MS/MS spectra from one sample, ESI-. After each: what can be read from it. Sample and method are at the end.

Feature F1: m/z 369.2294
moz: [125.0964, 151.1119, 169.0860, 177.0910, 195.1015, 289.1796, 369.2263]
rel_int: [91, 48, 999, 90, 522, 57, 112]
assignment: ["C8H13O- (*C=CC(O)CCCCC)", "C10H15O-", "C9H13O3-", "C11H13O2-", "C11H15O3-", "C18H25O3-", "C20H33O6- (precursor)"]
Interpretation: Putatively TXB2 (C20H34O6, [M-H]-): CCCCCC(O)C=CC1OC(O)CC(O)C1CC=CCCCC(=O)O. Retention time: 570 s. CE 35.

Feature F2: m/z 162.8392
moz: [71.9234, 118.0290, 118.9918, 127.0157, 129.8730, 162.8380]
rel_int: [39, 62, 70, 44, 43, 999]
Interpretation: Not annotated. Retention time: 571 s. CE 35.

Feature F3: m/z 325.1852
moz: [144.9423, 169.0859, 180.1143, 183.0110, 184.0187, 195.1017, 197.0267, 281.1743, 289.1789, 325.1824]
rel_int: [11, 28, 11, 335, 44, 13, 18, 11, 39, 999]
assignment: [null, "C9H13O3-", null, "C8H7O3S-", "C8H8O3S-•", null, "C9H9O3S-", null, "C18H25O3-", "C18H29O3S- (precursor)"]
Interpretation: Ion C18H29O3S-, likely [M-H]- of C18H30O3S; structure open. Likely class: Benzene and substituted derivatives. Estimated probability 0.95. Retention time: 569 s. CE 35.
Possible structures for C18H30O3S [M-H]- (probability): 12% 4-dodecan-2-ylbenzenesulfonic acid, CCCCCCCCCCC(C)c1ccc(S(=O)(=O)O)cc1 | 9% 4-dodecan-3-ylbenzenesulfonic acid, CCCCCCCCCC(CC)c1ccc(S(=O)(=O)O)cc1 | 4% Dodecylbenzenesulfonic acid, CCCCCCCCCCCCc1ccc(S(=O)(=O)O)cc1 | 75% not listed

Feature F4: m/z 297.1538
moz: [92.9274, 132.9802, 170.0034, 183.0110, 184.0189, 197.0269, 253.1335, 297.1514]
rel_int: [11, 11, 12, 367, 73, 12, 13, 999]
assignment: [null, null, null, "C8H7O3S-", "C8H8O3S-•", null, null, "C16H25O3S- (precursor)"]
Interpretation: Ion C16H25O3S-, likely [M-H]- of C16H26O3S; structure open. Estimated probability 0.98. Retention time: 569 s. CE 35.
Possible structures for C16H26O3S [M-H]- (probability): 19% 4-decan-3-ylbenzenesulfonic acid, CCCCCCCC(CC)c1ccc(S(=O)(=O)O)cc1 | 7% 4-decan-2-ylbenzenesulfonic acid, CCCCCCCCC(C)c1ccc(S(=O)(=O)O)cc1 | 5% 4-decylbenzenesulfonic acid, CCCCCCCCCCc1ccc(S(=O)(=O)O)cc1 | 4% 4-decan-5-ylbenzenesulfonic acid, CCCCCC(CCCC)c1ccc(S(=O)(=O)O)cc1 | 4% C10-LAS, CCCCCCC(CCC)c1ccc(S(=O)(=O)O)cc1 | 61% not listed

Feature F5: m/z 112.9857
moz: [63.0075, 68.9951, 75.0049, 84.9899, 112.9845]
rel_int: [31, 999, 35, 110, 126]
assignment: [null, "CF3-", null, "CF3O-", "C2F3O2- (precursor)"]
Interpretation: Ion C2F3O2-, likely [M-H]- of C2HF3O2; structure open. Estimated probability 0.98. Retention time: 570 s. CE 35.
Possible structures for C2HF3O2 [M-H]- (probability): 49% Trifluoroacetic acid, O=C(O)C(F)(F)F | 18% 2,2-difluoro-2-hydroxyacetyl fluoride, O=C(F)C(O)(F)F | 4% difluoromethyl carbonofluoridate, O=C(F)OC(F)F | 29% not listed

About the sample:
Source: Homo sapiens
Instrument: Thermo Fusion Tribrid Orbitrap
Material: colon biopsy
Treatment: none (non-IBD control)
Clinical group: non-IBD control
Run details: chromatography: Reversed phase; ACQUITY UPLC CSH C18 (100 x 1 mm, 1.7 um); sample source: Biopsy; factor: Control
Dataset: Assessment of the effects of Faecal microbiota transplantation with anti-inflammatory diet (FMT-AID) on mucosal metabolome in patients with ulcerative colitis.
